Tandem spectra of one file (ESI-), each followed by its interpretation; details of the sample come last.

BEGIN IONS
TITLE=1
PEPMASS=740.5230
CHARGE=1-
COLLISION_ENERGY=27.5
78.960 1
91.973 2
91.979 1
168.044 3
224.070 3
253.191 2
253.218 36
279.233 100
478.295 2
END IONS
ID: Ion C41H75NO8P-, likely [M-H]- of C41H76NO8P; structure open. Class: Glycerophospholipids. (p = 1.00). tR 459 s.
Assigned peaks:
  279.233 C18H31O2-
  253.218 C16H29O2-

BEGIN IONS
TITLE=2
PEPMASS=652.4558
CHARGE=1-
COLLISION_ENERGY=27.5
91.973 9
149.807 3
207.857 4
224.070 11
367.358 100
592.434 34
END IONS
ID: LPC 24:0, C32H66NO7P, [M+HCOO]-; lysophosphatidylcholine by its class-specific fragments. tR 441 s.
Assigned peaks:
  592.434 C31H63NO7P- (loss of C2H4O2)
  367.358 C24H47O2-
  224.070 C7H15NO5P-

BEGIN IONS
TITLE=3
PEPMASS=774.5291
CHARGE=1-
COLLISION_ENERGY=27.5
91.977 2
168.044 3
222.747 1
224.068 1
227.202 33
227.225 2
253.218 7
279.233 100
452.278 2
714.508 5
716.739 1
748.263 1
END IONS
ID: Lipid: PC 14:0_18:2 (C40H76NO8P, [M+HCOO]-). tR 449 s.
Assigned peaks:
  714.508 C39H73NO8P- (loss of C2H4O2)
  279.233 C18H31O2-
  253.218 C16H29O2-
  227.202 C14H27O2-

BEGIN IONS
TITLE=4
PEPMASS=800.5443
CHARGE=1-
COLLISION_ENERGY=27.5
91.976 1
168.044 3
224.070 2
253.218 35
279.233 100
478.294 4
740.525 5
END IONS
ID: Head-group and chain ions give phosphatidylcholine: PC 16:1_18:2, C42H78NO8P, [M+HCOO]-. tR 459 s.
Assigned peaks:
  740.525 C41H75NO8P- (loss of C2H4O2)
  279.233 C18H31O2-
  253.218 C16H29O2-

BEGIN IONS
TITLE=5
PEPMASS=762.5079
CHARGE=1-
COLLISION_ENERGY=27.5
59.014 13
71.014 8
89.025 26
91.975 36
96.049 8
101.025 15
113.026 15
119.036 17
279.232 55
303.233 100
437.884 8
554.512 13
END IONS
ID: Ion C43H73NO8P-, likely [M-H]- of C43H74NO8P; structure open. Class: Glycerophospholipids. (p = 0.98). tR 486 s.
Assigned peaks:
  303.233 C20H31O2-
  279.232 C18H31O2-
  119.036 C4H7O4-
  113.026 C5H5O3-
  101.025 C4H5O3-
  89.025 C3H5O3-
  71.014 C3H3O2-
  59.014 C2H3O2-

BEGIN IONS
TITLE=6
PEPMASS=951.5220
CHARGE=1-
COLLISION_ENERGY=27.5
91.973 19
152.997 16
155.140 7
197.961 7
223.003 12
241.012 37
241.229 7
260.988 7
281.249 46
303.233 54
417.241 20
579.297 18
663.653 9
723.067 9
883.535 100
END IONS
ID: Lipid PI 38:5 (C47H81O13P, [M-H+HCOONa]-); chains and positions are not fixed. Another ion of the same compound would help confirm this. (p = 0.92). tR 483 s.

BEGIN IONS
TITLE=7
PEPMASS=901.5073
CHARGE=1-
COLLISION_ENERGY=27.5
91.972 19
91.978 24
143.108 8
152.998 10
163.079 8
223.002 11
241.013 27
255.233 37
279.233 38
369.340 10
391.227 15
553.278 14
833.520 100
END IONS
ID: Lipid PI 34:2 (C43H79O13P, [M-H+HCOONa]-); chains and positions are not fixed. Another ion of the same compound would help confirm this. (p = 0.93). tR 491 s.
Assigned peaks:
  369.340 C23H45O3-
  255.233 C16H31O2-
  143.108 C8H15O2-

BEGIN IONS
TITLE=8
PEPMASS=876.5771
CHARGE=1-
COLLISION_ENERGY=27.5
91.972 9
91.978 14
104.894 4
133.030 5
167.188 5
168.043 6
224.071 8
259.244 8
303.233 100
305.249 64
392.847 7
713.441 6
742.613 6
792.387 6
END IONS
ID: Ion C49H83NO10P-, likely [M+HCOO]- of C48H82NO8P; structure open. Class: Glycerophospholipids. (p = 0.94). tR 489 s.
Assigned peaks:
  713.441 C38H66O10P- (loss of C11H17N)
  305.249 C20H33O2-
  303.233 C20H31O2-
  259.244 C19H31-
  168.043 C4H11NO4P-
  133.030 C8H5O2-

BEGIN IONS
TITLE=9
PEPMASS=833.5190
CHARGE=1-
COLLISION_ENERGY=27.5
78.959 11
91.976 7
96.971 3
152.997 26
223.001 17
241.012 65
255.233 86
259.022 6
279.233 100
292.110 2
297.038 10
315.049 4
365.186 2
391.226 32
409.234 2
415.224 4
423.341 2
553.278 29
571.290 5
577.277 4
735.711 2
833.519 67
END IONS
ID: Level 3: PI 16:0_18:2 | C43H79O13P | [M-H]-. May be an in-source fragment of scan 7. tR 488 s.
Assigned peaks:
  833.519 precursor
  577.277 C27H46O11P-
  571.290 C25H48O12P-
  553.278 C25H46O11P-
  391.226 C19H36O6P-
  315.049 C9H16O10P-
  279.233 C18H31O2-
  259.022 C6H12O9P-
  255.233 C16H31O2-
  241.012 C6H10O8P-
  223.001 C6H8O7P-
  152.997 C3H6O5P-
  78.959 O3P-

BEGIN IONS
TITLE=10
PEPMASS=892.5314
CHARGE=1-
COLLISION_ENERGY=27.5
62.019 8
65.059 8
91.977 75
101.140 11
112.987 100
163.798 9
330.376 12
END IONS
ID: Ion formula C46H80NNaO12P-; adduct and structure open. Another ion of the same compound would help confirm this. (p = 0.96). tR 471 s.
Assigned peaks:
  112.987 C2H2NaO4-

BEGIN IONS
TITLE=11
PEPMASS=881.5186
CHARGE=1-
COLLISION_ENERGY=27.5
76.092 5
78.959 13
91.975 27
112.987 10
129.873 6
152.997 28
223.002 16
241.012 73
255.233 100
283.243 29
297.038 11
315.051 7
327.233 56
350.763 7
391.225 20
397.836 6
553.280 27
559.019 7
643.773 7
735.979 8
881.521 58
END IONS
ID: PI 16:0_22:6, C47H79O13P, [M-H]-; phosphatidylinositol by its class-specific fragments. tR 448 s.
Assigned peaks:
  881.521 precursor
  553.280 C25H46O11P-
  391.225 C19H36O6P-
  297.038 C9H14O9P-
  283.243 C21H31-
  255.233 C16H31O2-
  241.012 C6H10O8P-
  223.002 C6H8O7P-
  152.997 C3H6O5P-
  112.987 C4HO4-
  78.959 O3P-

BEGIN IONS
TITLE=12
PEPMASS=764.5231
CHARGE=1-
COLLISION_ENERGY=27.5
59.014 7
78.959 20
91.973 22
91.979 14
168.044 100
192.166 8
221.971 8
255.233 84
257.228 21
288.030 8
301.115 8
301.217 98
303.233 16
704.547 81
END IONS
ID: Ion C43H75NO8P-, likely [M-H]- of C43H76NO8P; structure open. Class: Glycerophospholipids. (p = 0.98). tR 468 s.
Assigned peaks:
  303.233 C20H31O2-
  301.217 C20H29O2-
  257.228 C19H29-
  255.233 C16H31O2-
  168.044 C4H11NO4P-
  78.959 O3P-
  59.014 C2H3O2-

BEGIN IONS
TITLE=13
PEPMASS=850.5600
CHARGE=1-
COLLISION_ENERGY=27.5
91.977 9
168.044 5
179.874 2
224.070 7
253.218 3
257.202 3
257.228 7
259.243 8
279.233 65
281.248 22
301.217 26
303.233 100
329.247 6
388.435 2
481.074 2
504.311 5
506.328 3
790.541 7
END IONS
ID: PC 38:6, C46H80NO8P, [M+HCOO]-; phosphatidylcholine by its class-specific fragments. tR 479 s.
Assigned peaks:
  790.541 C45H77NO8P- (loss of C2H4O2)
  504.311 C25H47NO7P-
  303.233 C20H31O2-
  301.217 C20H29O2-
  281.248 C18H33O2-
  279.233 C18H31O2-
  259.243 C19H31-
  257.228 C19H29-
  224.070 C7H15NO5P-
  168.044 C4H11NO4P-

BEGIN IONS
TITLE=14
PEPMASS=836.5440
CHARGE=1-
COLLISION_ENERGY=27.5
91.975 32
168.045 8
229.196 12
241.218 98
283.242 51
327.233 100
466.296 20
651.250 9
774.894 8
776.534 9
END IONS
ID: PC 15:0_22:6, C45H78NO8P, [M+HCOO]-; phosphatidylcholine by its class-specific fragments. Chain lengths come from the fragments; sn-positions and double-bond positions are open. tR 459 s.
Assigned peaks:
  241.218 C15H29O2-
  229.196 C17H25-

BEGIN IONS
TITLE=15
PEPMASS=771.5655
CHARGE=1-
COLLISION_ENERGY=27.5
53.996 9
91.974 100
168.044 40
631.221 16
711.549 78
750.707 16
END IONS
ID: Level 3: SM 36:3;O2 | C41H79N2O6P | [M+HCOO]-. Only the total of carbons and double bonds is known. tR 452 s.
Assigned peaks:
  711.549 C40H76N2O6P- (loss of C2H4O2)
  168.044 C4H11NO4P-

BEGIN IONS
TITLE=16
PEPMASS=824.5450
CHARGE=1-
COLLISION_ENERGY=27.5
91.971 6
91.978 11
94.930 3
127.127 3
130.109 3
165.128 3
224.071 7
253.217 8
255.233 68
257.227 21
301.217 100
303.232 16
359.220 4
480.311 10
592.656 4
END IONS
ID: Lipid PC 36:5 (C44H78NO8P, [M+HCOO]-); chains and positions are not fixed. (p = 0.93). tR 479 s.
Assigned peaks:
  480.311 C23H47NO7P-
  303.232 C20H31O2-
  301.217 C20H29O2-
  257.227 C19H29-
  255.233 C16H31O2-
  253.217 C16H29O2-

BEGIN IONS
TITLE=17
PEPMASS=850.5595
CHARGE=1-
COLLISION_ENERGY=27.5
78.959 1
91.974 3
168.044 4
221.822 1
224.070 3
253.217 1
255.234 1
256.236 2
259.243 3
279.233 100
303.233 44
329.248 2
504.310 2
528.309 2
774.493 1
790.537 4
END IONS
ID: [M+HCOO]- of PC 18:2_20:4, C46H80NO8P (rule-based lipid annotation). tR 456 s.
Assigned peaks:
  303.233 C20H31O2-
  279.233 C18H31O2-

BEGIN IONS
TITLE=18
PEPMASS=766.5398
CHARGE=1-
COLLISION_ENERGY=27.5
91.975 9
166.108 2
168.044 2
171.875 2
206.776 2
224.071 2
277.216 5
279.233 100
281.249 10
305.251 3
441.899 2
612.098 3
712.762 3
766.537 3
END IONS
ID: Ion C43H77NO8P-, likely [M-H]- of C43H78NO8P; structure open. Class: Glycerophospholipids. (p = 0.98). tR 491 s.
Assigned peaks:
  766.537 precursor
  281.249 C18H33O2-
  279.233 C18H31O2-
  277.216 C18H29O2-
Ranked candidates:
  CCCCCC=CCC=CCCCCCCCC(=O)OCC(COP(=O)(O)OCCN(C)C)OC(=O)CCCCCCCC=CCC=CCCCCC as [M-H]-: 30%
  CCCCCC=CCC=CCCCCCCCC(=O)OCC(OC(=O)CCCCCCCC=CCC=CCCCCC)OP(=O)(O)OCC[N+](C)(C)C as [M-H]-: 14%
  not listed: 56%

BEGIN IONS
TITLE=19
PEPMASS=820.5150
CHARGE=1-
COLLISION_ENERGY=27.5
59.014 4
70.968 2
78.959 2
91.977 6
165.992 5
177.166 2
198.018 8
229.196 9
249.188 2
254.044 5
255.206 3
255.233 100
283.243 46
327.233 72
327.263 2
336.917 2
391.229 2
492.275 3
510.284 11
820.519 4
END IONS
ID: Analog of PE 38:6; mass difference +58.0055, +C2H2O2. Ion C45H75NO10P-, neutral C45H76NO10P. tR 491 s.
Assigned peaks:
  820.519 precursor
  492.275 C23H43NO8P-
  283.243 C21H31-
  255.233 C16H31O2-
  254.044 C7H13NO7P-
  249.188 C16H25O2-
  229.196 C17H25-
  198.018 C4H9NO6P-
  177.166 C13H21-
  78.959 O3P-

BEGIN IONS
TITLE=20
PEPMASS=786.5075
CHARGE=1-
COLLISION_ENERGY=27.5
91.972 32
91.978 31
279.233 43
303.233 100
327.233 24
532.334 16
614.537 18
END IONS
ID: Ion C45H73NO8P-, likely [M-H]- of C45H74NO8P; structure open. Class: Glycerophospholipids. (p = 0.96). tR 462 s.
Assigned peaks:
  614.537 C43H68NO- (loss of C2H5O7P)
  303.233 C20H31O2-
  279.233 C18H31O2-

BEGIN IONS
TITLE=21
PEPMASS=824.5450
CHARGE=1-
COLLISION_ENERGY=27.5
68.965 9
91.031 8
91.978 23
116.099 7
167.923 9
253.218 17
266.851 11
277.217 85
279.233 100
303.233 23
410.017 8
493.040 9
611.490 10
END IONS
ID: Lipid PC 36:5 (C44H78NO8P, [M+HCOO]-); chains and positions are not fixed. (p = 0.95). tR 437 s.
Assigned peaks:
  303.233 C20H31O2-
  279.233 C18H31O2-
  277.217 C18H29O2-
  253.218 C16H29O2-

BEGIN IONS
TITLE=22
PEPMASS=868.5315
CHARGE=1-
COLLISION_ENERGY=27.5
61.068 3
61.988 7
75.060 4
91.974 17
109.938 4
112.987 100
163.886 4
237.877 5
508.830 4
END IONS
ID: Ion formula C44H80NNaO12P-; adduct and structure open. Another ion of the same compound would help confirm this. (p = 0.96). tR 459 s.

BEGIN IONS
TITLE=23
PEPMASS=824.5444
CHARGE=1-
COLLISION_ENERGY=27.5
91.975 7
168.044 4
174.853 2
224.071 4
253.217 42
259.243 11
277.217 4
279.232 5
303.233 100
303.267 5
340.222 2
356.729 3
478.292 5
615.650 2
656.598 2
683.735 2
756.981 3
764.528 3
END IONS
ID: Head-group and chain ions give phosphatidylcholine: PC 16:1_20:4, C44H78NO8P, [M+HCOO]-. tR 459 s.
Assigned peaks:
  478.292 C23H45NO7P-
  303.233 C20H31O2-
  279.232 C18H31O2-
  259.243 C19H31-
  253.217 C16H29O2-
  168.044 C4H11NO4P-

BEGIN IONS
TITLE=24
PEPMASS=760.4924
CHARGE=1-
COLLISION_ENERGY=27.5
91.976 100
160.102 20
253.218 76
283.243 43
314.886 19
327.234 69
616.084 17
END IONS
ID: Lipid PE 38:7 (C43H72NO8P, [M-H]-); chains and positions are not fixed. (p = 0.97). tR 442 s.
Assigned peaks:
  283.243 C21H31-
  253.218 C16H29O2-

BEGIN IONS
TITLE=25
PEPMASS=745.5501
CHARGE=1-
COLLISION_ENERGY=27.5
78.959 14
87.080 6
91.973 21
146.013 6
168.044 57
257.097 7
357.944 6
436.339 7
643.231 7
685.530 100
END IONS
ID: Level 3: SM 34:2;O2 | C39H77N2O6P | [M+HCOO]-. tR 452 s.
Assigned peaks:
  685.530 C38H74N2O6P- (loss of C2H4O2)
  168.044 C4H11NO4P-
  78.959 O3P-

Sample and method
Source: Mus musculus
Mass spectrometer: Thermo Q Exactive Orbitrap
Study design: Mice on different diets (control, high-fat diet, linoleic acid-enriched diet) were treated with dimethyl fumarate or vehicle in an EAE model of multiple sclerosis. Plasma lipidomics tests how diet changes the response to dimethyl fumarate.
This injection: material: blood plasma; medium: control diet; treatment: dimethyl fumarate; chromatography: Reversed phase; Thermo Acclaim C30 (150 x 2.1mm,3um); sample source: Plasma
Project: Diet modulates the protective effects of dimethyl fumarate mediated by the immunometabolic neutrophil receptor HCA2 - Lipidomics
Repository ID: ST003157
